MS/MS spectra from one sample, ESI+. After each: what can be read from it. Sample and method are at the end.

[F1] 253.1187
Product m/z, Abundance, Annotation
60.045, 0.59, C2H6NO+ loss of C10H11NO3
120.081, 0.76, C8H10N+ loss of C4H7NO4
140.034, 0.21, 
140.068, 0.11, 
149.060, 0.08, C9H9O2+ loss of C3H8N2O2
154.084, 0.07, 
166.086, 1.00, C9H12NO2+ loss of C3H5NO2
167.090, 0.11, 
207.113, 0.26, C11H15N2O2+ loss of CH2O2
253.119, 0.22, precursor
Call: Formula C12H16N2O4, ion [M+H]+. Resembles Ser-phe (NC(CO)C(=O)NC(Cc1ccccc1)C(=O)O) but not peak for peak; possibly an isomer. Belongs to Organic acids and derivatives > Carboxylic acids and derivatives. It comes off at 0.8 min.

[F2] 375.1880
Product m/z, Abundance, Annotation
70.029, 0.29, C3H4NO+
84.045, 0.34, C4H6NO+
86.097, 0.44, C5H12N+
87.055, 0.12, C3H7N2O+
129.066, 0.32, C5H9N2O2+
132.102, 0.15, C6H14NO2+
133.061, 1.00, C4H9N2O3+
198.087, 0.16, C8H12N3O3+ loss of C7H15NO4
226.083, 0.15, C9H12N3O4+ loss of C6H15NO3
244.093, 0.50, C9H14N3O5+ loss of C6H13NO2
Call: Ion C15H27N4O7+, likely [M+H]+ of C15H26N4O7; structure open. It comes off at 0.8 min.

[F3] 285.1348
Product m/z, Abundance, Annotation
72.081, 0.31, C4H10N+
105.034, 0.28, C7H5O+ loss of C8H12N4O
110.071, 0.53, C5H8N3+ loss of C10H9NO2
126.091, 0.26, C7H12NO+ loss of C8H5N3O
134.097, 0.60, C9H12N+ loss of C6H5N3O2
162.055, 0.17, C9H8NO2+ loss of C6H9N3
188.071, 0.31, C11H10NO2+ loss of C4H7N3
212.118, 0.22, C13H14N3+ loss of C2H3NO2
266.139, 0.18, 
285.135, 1.00, precursor
Call: Tentative composition C15H17N4O2+. It comes off at 0.9 min.

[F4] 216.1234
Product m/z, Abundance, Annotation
70.066, 0.13, C4H8N+ loss of C6H10O4
72.081, 0.17, C4H10N+ loss of C6H8O4
84.045, 0.40, C4H6NO+ loss of C6H12O3
114.055, 0.66, C5H8NO2+ loss of C5H10O2
121.065, 0.27, C8H9O+ loss of C2H9NO3
130.050, 0.35, C5H8NO3+ loss of C5H10O
142.050, 1.00, C6H8NO3+ loss of C4H10O
155.070, 0.14, C8H11O3+ loss of C2H7NO
198.113, 0.70, C10H16NO3+ loss of H2O
216.123, 0.31, precursor
Call: Ion C10H18NO4+, likely [M+H]+ of C10H17NO4; structure open. It comes off at 0.9 min.
Structure candidates for C10H17NO4 [M+H]+, most likely first: CC(C)(O)CCN1C(=O)CCC1C(=O)O: 42% | not listed: 58%

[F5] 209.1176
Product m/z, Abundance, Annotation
105.034, 0.50, C7H5O+ loss of C5H12O2
107.086, 0.09, C8H11+ loss of C4H6O3
121.065, 0.10, C8H9O+ loss of C4H8O2
131.086, 0.39, C10H11+ loss of C2H6O3
145.101, 0.12, C11H13+ loss of CH2O2 + H2O
149.060, 1.00, C9H9O2+ loss of C3H8O
149.096, 0.21, C10H13O+ loss of C2H4O2
191.107, 0.08, C12H15O2+ loss of H2O
192.102, 0.10, 
209.117, 0.10, precursor
Call: Ion formula C12H17O3+; adduct and structure open. It comes off at 0.9 min.

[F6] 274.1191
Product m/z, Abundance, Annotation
72.081, 0.06, C4H10N+
86.097, 0.08, 
95.061, 0.27, C5H7N2+ loss of C9H9NO3
112.087, 1.00, C5H10N3+ loss of C9H6O3
116.071, 0.09, C5H10NO2+ loss of C9H6N2O
133.029, 0.06, C8H5O2+ loss of C6H11N3O
142.086, 0.05, C7H12NO2+ loss of C7H4N2O
163.039, 0.79, C9H7O3+ loss of C5H9N3
164.043, 0.08, 
274.119, 0.34, precursor
Call: Ion C14H16N3O3+, likely [M+H]+ of C14H15N3O3; structure open. It comes off at 0.9 min.
Structure candidates for C14H15N3O3 [M+H]+, most likely first: O=C(C=Cc1ccc(O)c(O)c1)NCCc1cnc[nH]1 (in silico): 14% | not listed: 86%

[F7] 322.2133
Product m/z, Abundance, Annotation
70.066, 0.54, C4H8N+
72.081, 0.16, C4H10N+
116.071, 0.60, C5H10NO2+
120.081, 0.18, C8H10N+
145.029, 0.21, C9H5O2+ loss of C8H23N3O
162.055, 0.46, C9H8NO2+ loss of C8H20N2O
177.055, 0.98, C10H9O3+ loss of C7H19N3
181.097, 0.32, C9H13N2O2+ loss of C8H15NO
209.092, 0.14, C10H13N2O3+ loss of C7H15N
322.213, 1.00, precursor
Call: Ion C17H28N3O3+, likely [M+H]+ of C17H27N3O3; structure open. It comes off at 0.9 min.
Structure candidates for C17H27N3O3 [M+H]+, most likely first: COc1cc(C=CC(=O)NCCCCNCCCN)ccc1O: 26% | COc1cc(C=CC(=O)NCCCNCCCCN)ccc1O (in silico): 5% | not listed: 69%

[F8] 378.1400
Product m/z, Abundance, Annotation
84.081, 0.08, 
85.029, 0.14, C4H5O2+
95.049, 0.05, C6H7O+
123.044, 0.10, C7H7O2+
140.047, 0.48, C7H8O3+•
155.071, 0.84, C8H11O3+
156.074, 0.06, 
181.050, 0.10, C9H9O4+ loss of C6H15NO6
199.060, 1.00, C9H11O5+ loss of C6H13NO5
200.064, 0.08, 
Call: Ion formula C15H24NO10+; adduct and structure open. Likely class: Tannins. It comes off at 0.9 min.

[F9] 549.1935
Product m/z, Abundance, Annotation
109.029, 0.10, C6H5O2+
127.039, 0.11, C6H7O3+
138.055, 0.12, C7H8NO2+
162.055, 1.00, C9H8NO2+
163.059, 0.09, 
188.071, 0.08, C11H10NO2+
190.050, 0.33, C10H8NO3+
208.061, 0.44, C10H10NO4+
334.094, 0.10, 
352.103, 0.13, C16H18NO8+ loss of C6H15NO6
Call: Ion C22H33N2O14+, likely [M+NH4]+ of C22H29NO14; structure open. It comes off at 1.0 min.

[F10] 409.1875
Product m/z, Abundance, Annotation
144.081, 0.03, 
146.060, 0.18, C9H8NO+
159.092, 0.03, 
188.071, 1.00, C11H10NO2+
189.074, 0.11, 
205.097, 0.30, C11H13N2O2+
206.101, 0.04, 
Call: Ion formula C22H25N4O4+; adduct and structure open. Likely class: Indoles and derivatives. It comes off at 1.0 min.
Structure candidates for C11H12N2O2 [2M+H]+, most likely first: Tryptophan, NC(Cc1c[nH]c2ccccc12)C(=O)O: 30% | not listed: 70%

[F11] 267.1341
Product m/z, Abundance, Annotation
72.081, 0.16, C4H10N+ loss of C9H9NO4
74.060, 1.00, C3H8NO+ loss of C10H11NO3
105.034, 0.20, 
120.081, 0.34, C8H10N+ loss of C5H9NO4
137.060, 0.11, C8H9O2+ loss of C5H10N2O2
163.076, 0.19, 
166.087, 0.60, C9H12NO2+ loss of C4H7NO2
193.018, 0.11, 
250.144, 0.15, 
267.134, 0.28, precursor
Call: Tentative: H-Thr-Phe-OH (C13H18N2O4, [M+H]+), CC(O)C(N)C(=O)NC(Cc1ccccc1)C(=O)O, or a close isomer. Class: Organic acids and derivatives / Carboxylic acids and derivatives. It comes off at 1.0 min.

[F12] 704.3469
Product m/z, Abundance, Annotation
70.066, 0.32, C4H8N+
74.060, 0.31, C3H8NO+
84.045, 0.29, C4H6NO+
126.055, 0.87, C6H8NO2+
173.092, 1.00, C7H13N2O3+
200.140, 0.32, C9H18N3O2+
204.087, 0.29, C8H14NO5+
228.135, 0.56, C10H18N3O3+
274.140, 0.42, C11H20N3O5+
329.182, 0.21, C14H25N4O5+
Call: Ion C29H50N7O13+, likely [M+H]+ of C29H49N7O13; structure open. Likely class: Carboxylic acids and derivatives. It comes off at 1.0 min.

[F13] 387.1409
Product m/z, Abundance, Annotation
70.066, 0.17, C4H8N+
72.081, 0.10, C4H10N+
86.097, 0.10, C5H12N+
109.029, 0.14, C6H5O2+
127.039, 0.14, C6H7O3+
162.055, 1.00, C9H8NO2+
173.092, 0.10, C7H13N2O3+
190.050, 0.33, C10H8NO3+ loss of C6H15NO6
208.061, 0.54, C10H10NO4+ loss of C6H13NO5
334.093, 0.10, C16H16NO7+ loss of 2 H2O + NH3
Call: Ion C16H23N2O9+, likely [M+NH4]+ of C16H19NO9; structure open. It comes off at 1.0 min.

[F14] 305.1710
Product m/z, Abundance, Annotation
85.029, 0.16, C4H5O2+
86.097, 0.10, C5H12N+
100.076, 1.00, C5H10NO+
116.071, 0.12, C5H10NO2+ loss of C8H15NO4
125.060, 0.14, C7H9O2+ loss of C6H16N2O4
132.102, 0.11, C6H14NO2+ loss of C7H11NO4
146.081, 0.77, C6H12NO3+ loss of C7H13NO3
259.166, 0.31, C12H23N2O4+ loss of CH2O2
287.161, 0.09, C13H23N2O5+ loss of H2O
305.170, 0.17, precursor
Call: Ion C13H25N2O6+, likely [M+H]+ of C13H24N2O6; structure open. Likely class: Carboxylic acids and derivatives. It comes off at 1.1 min.

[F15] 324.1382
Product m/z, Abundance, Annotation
106.065, 1.00, C7H8N+
128.053, 0.26, C6H10NS+ loss of C9H12N2O3
147.092, 0.40, C9H11N2+ loss of C6H11NO3S
151.087, 0.26, C8H11N2O+ loss of C7H11NO2S
160.043, 0.45, C6H10NO2S+ loss of C9H12N2O
174.059, 0.53, C7H12NO2S+ loss of C8H10N2O
175.087, 0.45, C10H11N2O+ loss of C5H11NO2S
189.069, 0.32, C7H13N2O2S+ loss of C8H9NO
307.112, 0.52, C15H19N2O3S+ loss of NH3
324.138, 0.71, precursor
Call: Ion formula C15H22N3O3S+; adduct and structure open. Likely class: Carboxylic acids and derivatives. It comes off at 1.1 min.

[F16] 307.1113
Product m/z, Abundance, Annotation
87.026, 0.14, C4H7S+
91.054, 0.14, C7H7+
106.065, 0.35, C7H8N+
147.092, 0.41, C9H11N2+ loss of C6H8O3S
175.087, 0.45, C10H11N2O+ loss of C5H8O2S
189.069, 0.40, C7H13N2O2S+ loss of C8H6O
216.085, 0.13, C13H14NS+ loss of C2H5NO3
261.106, 0.21, C14H17N2OS+ loss of CH2O2
262.090, 0.15, C14H16NO2S+ loss of CH3NO
307.112, 1.00, precursor
Call: Tentative composition C15H19N2O3S+. Co-elutes with F15, which gives this ion as a fragment: possibly formed in the source. It comes off at 1.1 min.

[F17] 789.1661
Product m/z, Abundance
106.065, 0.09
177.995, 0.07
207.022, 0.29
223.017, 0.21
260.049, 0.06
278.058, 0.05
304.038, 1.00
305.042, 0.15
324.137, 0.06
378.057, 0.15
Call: No confident match or formula. It comes off at 1.1 min.

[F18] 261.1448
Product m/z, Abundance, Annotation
84.045, 0.35, C4H6NO+ loss of C7H15NO4
86.097, 1.00, C5H12N+ loss of C6H9NO5
87.100, 0.05, 
130.050, 0.16, C5H8NO3+ loss of C6H13NO2
132.102, 0.72, C6H14NO2+ loss of C5H7NO3
133.105, 0.05, 
142.050, 0.03, C6H8NO3+ loss of C5H13NO2
198.113, 0.14, C10H16NO3+ loss of CH5NO2
244.118, 0.12, C11H18NO5+ loss of NH3
261.145, 0.16, precursor
Call: Level 2: gamma-Glutamylleucine | C11H20N2O5 | [M+H]+ | CC(C)CC(N=C(O)CCC(N)C(=O)O)C(=O)O No standard was run, so an isomer is possible. Belongs to Carboxylic acids and derivatives. It comes off at 1.1 min.

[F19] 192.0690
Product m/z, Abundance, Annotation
56.050, 0.37, C3H6N+ loss of C4H8O3S
61.011, 0.19, C2H5S+ loss of C5H9NO3
98.060, 0.66, C5H8NO+ loss of C2H6O2S
102.055, 0.08, C4H8NO2+ loss of C3H6OS
104.053, 0.93, C4H10NS+ loss of C3H4O3
133.032, 0.36, C5H9O2S+ loss of C2H5NO
144.066, 1.00, C6H10NO3+ loss of CH4S
145.069, 0.07, 
146.064, 0.15, C6H12NOS+ loss of CH2O2
150.059, 0.53, C5H12NO2S+ loss of C2H2O
Call: N-acetyl-dl-methionine, C7H13NO3S, [M+H]+, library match (level 2). SMILES CSCCC(NC(C)=O)C(=O)O Alternative with the same formula: CCCC(=O)NC(CS)C(=O)O. Class: Carboxylic acids and derivatives. It comes off at 1.1 min.

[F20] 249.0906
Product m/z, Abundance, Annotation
154.032, 0.08, C7H8NOS+ loss of C2H9NO3
158.045, 0.08, C6H8NO4+ loss of C3H9NS
160.043, 0.20, C6H10NO2S+ loss of C3H7NO2
172.043, 0.23, C7H10NO2S+ loss of C2H7NO2
186.059, 0.07, C8H12NO2S+ loss of CH5NO2
200.038, 1.00, C8H10NO3S+ loss of CH7NO
201.041, 0.09, 
218.049, 0.13, C8H12NO4S+ loss of CH5N
232.064, 0.35, C9H14NO4S+ loss of NH3
249.091, 0.18, precursor
Call: Ion formula C9H17N2O4S+; adduct and structure open. It comes off at 1.1 min.

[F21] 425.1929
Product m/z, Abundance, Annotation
70.066, 0.63, C4H8N+
81.034, 0.22, C5H5O+
86.097, 0.13, C5H12N+
196.097, 0.17, C10H14NO3+
214.108, 0.20, C10H16NO4+
232.118, 0.11, C10H18NO5+ loss of C10H11NO3
263.140, 0.14, C14H19N2O3+ loss of C6H10O5
389.171, 1.00, C20H25N2O6+ loss of 2 H2O
390.174, 0.18, 
407.181, 0.12, C20H27N2O7+ loss of H2O
Call: Ion C20H29N2O8+, likely [M+H]+ of C20H28N2O8; structure open. Likely class: Carboxylic acids and derivatives. It comes off at 1.2 min.
Structure candidates for C20H28N2O8 [M+H]+, most likely first: O=C(O)C(Cc1ccccc1)NC(=O)C1CCCN1CC(=O)C(O)C(O)C(O)CO (in silico): 10% | O=C(O)C(Cc1ccccc1)NC(=O)C1CCCN1CC1(O)OC(CO)C(O)C1O (in silico): 9% | not listed: 81%

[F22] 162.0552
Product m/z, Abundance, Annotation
57.070, 0.01, 
84.960, 0.02, 
105.034, 0.28, C7H5O+ loss of C2H3NO
113.964, 0.01, 
114.957, 0.01, 
116.071, 0.01, 
116.972, 0.01, 
117.980, 0.01, 
144.045, 0.03, C9H6NO+ loss of H2O
162.055, 1.00, precursor
Call: Ion formula C9H8NO2+; adduct and structure open. It comes off at 1.2 min.
Structure candidates for C9H9NO3 [M+H-H2O]+, most likely first: Hippuric acid, O=C(O)CNC(=O)c1ccccc1: 30% | not listed: 70%

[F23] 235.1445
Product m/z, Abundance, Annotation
72.081, 0.13, 
89.108, 0.12, C4H13N2+ loss of C9H6O2
90.977, 0.02, 
115.087, 0.02, 
119.049, 0.02, C8H7O+ loss of C5H12N2O
147.044, 1.00, C9H7O2+ loss of C4H12N2
148.048, 0.09, 
218.118, 0.21, C13H16NO2+ loss of NH3
219.121, 0.03, 
235.144, 0.21, precursor
Call: [M+H]+ of C13H18N2O2. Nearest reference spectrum Coumaroyl putrescin, NCCCCNC(=O)C=Cc1ccc(O)cc1; the fit is partial, so an isomer is as likely. Compound class: Phenylpropanoids and polyketides > Cinnamic acids and derivatives. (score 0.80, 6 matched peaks). It comes off at 1.2 min.

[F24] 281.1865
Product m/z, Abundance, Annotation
70.029, 0.12, C3H4NO+
86.097, 1.00, C5H12N+ loss of C10H13NO3
120.081, 0.37, C8H10N+ loss of C7H15NO3
137.060, 0.30, C8H9O2+ loss of C7H16N2O
162.055, 0.30, 
177.055, 0.26, 
235.108, 0.11, 
236.056, 0.11, 
264.160, 0.18, C15H22NO3+ loss of NH3
281.186, 0.93, precursor
Call: Ion C15H25N2O3+, likely [M+H]+ of C15H24N2O3; structure open. Likely class: Phenols. It comes off at 1.2 min.
Structure candidates for C15H24N2O3 [M+H]+, most likely first: COc1cc(CCC(=O)NCCCCCN)ccc1O (in silico): 19% | not listed: 81%

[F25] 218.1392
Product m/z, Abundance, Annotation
85.065, 0.12, C5H9O+ loss of C5H11NO3
86.097, 0.23, C5H12N+ loss of C5H8O4
88.076, 0.16, C4H10NO+ loss of C6H10O3
103.021, 0.16, 
137.096, 0.15, C9H13O+ loss of CH7NO3
148.097, 0.18, C6H14NO3+ loss of C4H6O
154.123, 0.97, C9H16NO+ loss of CH2O2 + H2O
172.079, 0.31, 
172.133, 1.00, C9H18NO2+ loss of CH2O2
218.139, 0.18, precursor
Call: Ion formula C10H20NO4+; adduct and structure open. Likely class: Carboxylic acids and derivatives. It comes off at 1.2 min.

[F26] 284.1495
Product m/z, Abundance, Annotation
70.066, 0.15, C4H8N+
86.097, 0.04, 
105.034, 0.05, C7H5O+ loss of C7H17NO4
155.082, 0.05, 
163.076, 0.10, C10H11O2+ loss of C4H11NO3
181.050, 0.31, C9H9O4+ loss of C5H13NO
206.888, 0.03, 
225.076, 1.00, C11H13O5+ loss of C3H9N
226.079, 0.11, 
284.150, 0.08, precursor
Call: Ion C14H22NO5+, likely [M]+ of C14H22NO5; structure open. It comes off at 1.2 min.
Structure candidates for C14H22NO5 [M]+, most likely first: COc1cc(C(=O)OCC[N+](C)(C)C)cc(OC)c1O (in silico): 21% | not listed: 79%

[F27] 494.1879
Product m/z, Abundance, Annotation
70.065, 0.09, 
85.029, 0.20, C4H5O2+
107.049, 1.00, C7H7O+
108.053, 0.16, 
127.039, 0.36, C6H7O3+
138.055, 0.14, 
145.050, 0.21, C6H9O4+
153.055, 0.29, C8H9O3+
279.087, 0.18, 
297.097, 0.36, C14H17O7+ loss of C6H15NO6
Call: Ion formula C20H32NO13+; adduct and structure open. Likely class: Organooxygen compounds. It comes off at 1.2 min.

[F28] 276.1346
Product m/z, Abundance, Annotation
84.045, 0.24, C4H6NO+ loss of C10H12N2O2
120.081, 1.00, C8H10N+ loss of C6H8N2O3
121.084, 0.09, 
186.092, 0.10, C12H12NO+ loss of C2H6N2O2
197.891, 0.07, 
231.113, 0.58, C13H15N2O2+ loss of CH3NO
232.117, 0.09, 
253.881, 0.10, 
259.108, 0.75, C14H15N2O3+ loss of NH3
260.111, 0.12, 
Call: Ion formula C14H18N3O3+; adduct and structure open. Likely class: Carboxylic acids and derivatives. It comes off at 1.2 min.
Structure candidates for C14H17N3O3 [M+H]+, most likely first: Cyclo(S-Phe-S-Gln), NC(=O)CCC1NC(=O)C(Cc2ccccc2)NC1=O: 30% | not listed: 70%

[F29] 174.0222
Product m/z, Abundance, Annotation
58.996, 0.02, 
86.006, 0.95, C3H4NS+ loss of C3H4O3
87.010, 0.03, 
95.086, 0.05, 
97.065, 0.03, 
128.017, 1.00, C5H6NOS+ loss of CH2O2
129.020, 0.05, 
132.012, 0.49, C4H6NO2S+ loss of C2H2O
147.092, 0.03, 
174.022, 0.57, precursor
Call: Ion C6H8NO3S+, likely [M+H]+ of C6H7NO3S; structure open. It comes off at 1.3 min.
Structure candidates for C6H7NO3S [M+H]+, most likely first: CC(=O)C1=NC(C(=O)O)CS1 (in silico): 21% | 7-oxo-4-thia-1-azabicyclo[3.2.0]heptane-2-carboxylic acid, O=C(O)C1CSC2CC(=O)N21: 7% | not listed: 72%

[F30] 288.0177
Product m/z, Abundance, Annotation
72.081, 0.04, 
130.087, 0.06, 
162.055, 0.54, C9H8NO2+ loss of CH2O5S
163.058, 0.06, 
208.883, 0.10, 
226.894, 0.05, 
242.012, 1.00, C9H8NO5S+ loss of CH2O2
243.016, 0.11, 
264.873, 0.06, 
270.007, 0.08, C10H8NO6S+ loss of H2O
Call: Ion C10H10NO7S+, likely [M+H]+ of C10H9NO7S; structure open. It comes off at 1.3 min.

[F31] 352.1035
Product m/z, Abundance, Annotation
70.066, 0.06, C4H8N+
81.034, 0.06, C5H5O+
109.029, 0.14, C6H5O2+
120.081, 0.08, C8H10N+
127.039, 0.07, C6H7O3+
162.055, 1.00, C9H8NO2+ loss of C7H10O6
163.058, 0.10, 
190.050, 0.22, C10H8NO3+ loss of C6H10O5
208.061, 0.12, C10H10NO4+ loss of C6H8O4
220.118, 0.06, 
Call: Ion formula C16H18NO8+; adduct and structure open. Another ion of the same compound would help confirm this. It comes off at 1.3 min.

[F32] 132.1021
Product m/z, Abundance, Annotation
69.070, 0.05, C5H9+ loss of CH5NO2
72.045, 0.05, C3H6NO+ loss of C3H8O
72.081, 0.05, C4H10N+ loss of C2H4O2
72.938, 0.24, 
86.097, 1.00, C5H12N+ loss of CH2O2
90.948, 0.07, 
106.992, 0.06, 
113.964, 0.23, 
114.091, 0.07, C6H12NO+ loss of H2O
125.003, 0.07, 
Call: Ion C6H14NO2+, likely [M+H]+ of C6H13NO2; structure open. Likely class: Carboxylic acids and derivatives. It comes off at 1.3 min.
Structure candidates for C6H13NO2 [M+H]+, most likely first: Leucine, CC(C)CC(N)C(=O)O: 14% | Isoleucine, CCC(C)C(N)C(=O)O: 12% | Norleucine, CCCCC(N)C(=O)O: 5% | not listed: 69%

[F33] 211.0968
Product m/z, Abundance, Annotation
96.044, 0.05, 
105.034, 0.51, C7H5O+ loss of C4H10O3
106.037, 0.05, 
149.060, 1.00, C9H9O2+ loss of C2H6O2
150.063, 0.10, 
Call: Ion C11H15O4+, likely [M+H]+ of C11H14O4; structure open. Likely class: Benzene and substituted derivatives. It comes off at 1.4 min.
Structure candidates for C11H14O4 [M+H]+, most likely first: 2-(2-Hydroxyethoxy)ethyl benzoate, O=C(OCCOCCO)c1ccccc1: 57% | not listed: 43%

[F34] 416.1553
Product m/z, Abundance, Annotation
70.066, 0.36, C4H8N+
85.029, 0.49, C4H5O2+
97.029, 0.19, C5H5O2+
103.039, 0.41, C4H7O3+
109.029, 0.27, C6H5O2+
110.060, 1.00, C6H8NO+
127.039, 0.84, C6H7O3+
145.050, 0.25, C6H9O4+
200.071, 0.31, C12H10NO2+
229.155, 0.32, 
Call: Ion C18H26NO10+, likely [M+H]+ of C18H25NO10; structure open. Likely class: Saccharolipids. It comes off at 1.4 min.
Structure candidates for C18H25NO10 [M+H]+, most likely first: CC(O)(CC(=O)O)CC(=O)OCC1OC(Oc2ccc(N)cc2)C(O)C(O)C1O (in silico): 10% | not listed: 90%

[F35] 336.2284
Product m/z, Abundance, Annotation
81.034, 0.07, C5H5O+
107.049, 0.12, C7H7O+
130.065, 1.00, C9H8N+
136.076, 0.11, C8H10NO+
146.060, 0.33, C9H8NO+ loss of C9H22N2O2
174.055, 0.06, C10H8NO2+ loss of C8H22N2O
193.097, 0.15, C10H13N2O2+ loss of C8H17NO
206.118, 0.81, C12H16NO2+ loss of C6H14N2O
207.121, 0.11, 
336.229, 0.63, precursor
Call: Ion C18H30N3O3+, likely [M+H]+ of C18H29N3O3; structure open. It comes off at 1.4 min.
Structure candidates for C18H29N3O3 [M+H]+, most likely first: CC(=O)NCCCCNCCCNC(=O)CCc1ccc(O)cc1 (in silico): 18% | CC(=O)NCCCNCCCCNC(=O)CCc1ccc(O)cc1 (in silico): 3% | not listed: 79%

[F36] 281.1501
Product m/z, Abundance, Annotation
88.076, 0.05, C4H10NO+ loss of C10H11NO3
100.076, 0.13, C5H10NO+ loss of C9H11NO3
106.065, 0.09, C7H8N+ loss of C7H13NO4
117.102, 0.08, C5H13N2O+ loss of C9H8O3
120.081, 0.21, C8H10N+ loss of C6H11NO4
147.092, 0.31, C9H11N2+ loss of C5H10O4
166.086, 0.07, C9H12NO2+ loss of C5H9NO2
194.081, 0.09, C10H12NO3+ loss of C4H9NO
235.108, 0.07, C12H15N2O3+ loss of C2H6O
281.150, 1.00, precursor
Call: Tentative composition C14H21N2O4+. It comes off at 1.4 min.

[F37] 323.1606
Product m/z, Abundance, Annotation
106.065, 0.20, C7H8N+
144.081, 1.00, C10H10N+ loss of C6H13NO5
174.059, 0.11, 
175.087, 0.11, C10H11N2O+ loss of C6H12O4
185.108, 0.19, C12H13N2+ loss of C4H10O5
276.123, 0.13, C15H18NO4+ loss of CH5NO
288.123, 0.12, C16H18NO4+ loss of H2O + NH3
305.150, 0.18, C16H21N2O4+ loss of H2O
307.111, 0.14, 
323.161, 0.12, precursor
Call: Ion C16H23N2O5+, likely [M+H]+ of C16H22N2O5; structure open. It comes off at 1.4 min.

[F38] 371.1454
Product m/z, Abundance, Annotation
85.029, 0.23, C4H5O2+
106.065, 0.29, C7H8N+
146.060, 0.42, C9H8NO+
162.055, 0.97, C9H8NO2+
163.059, 0.20, 
164.071, 0.29, C9H10NO2+
182.081, 0.14, C9H12NO3+ loss of C7H11NO5
192.066, 1.00, C10H10NO3+ loss of C6H13NO5
208.061, 0.58, C10H10NO4+ loss of C6H13NO4
209.064, 0.14, 
Call: Ion C16H23N2O8+, likely [M+NH4]+ of C16H19NO8; structure open. It comes off at 1.4 min.

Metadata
Organism or sample type: Mus musculus
MS platform: Q Exactive
Material: feces
Method: C18 positive mode DDA Q Exactive
Study: Maternal Infant Mouse Antibiotics
Tags: antibiotics, milk
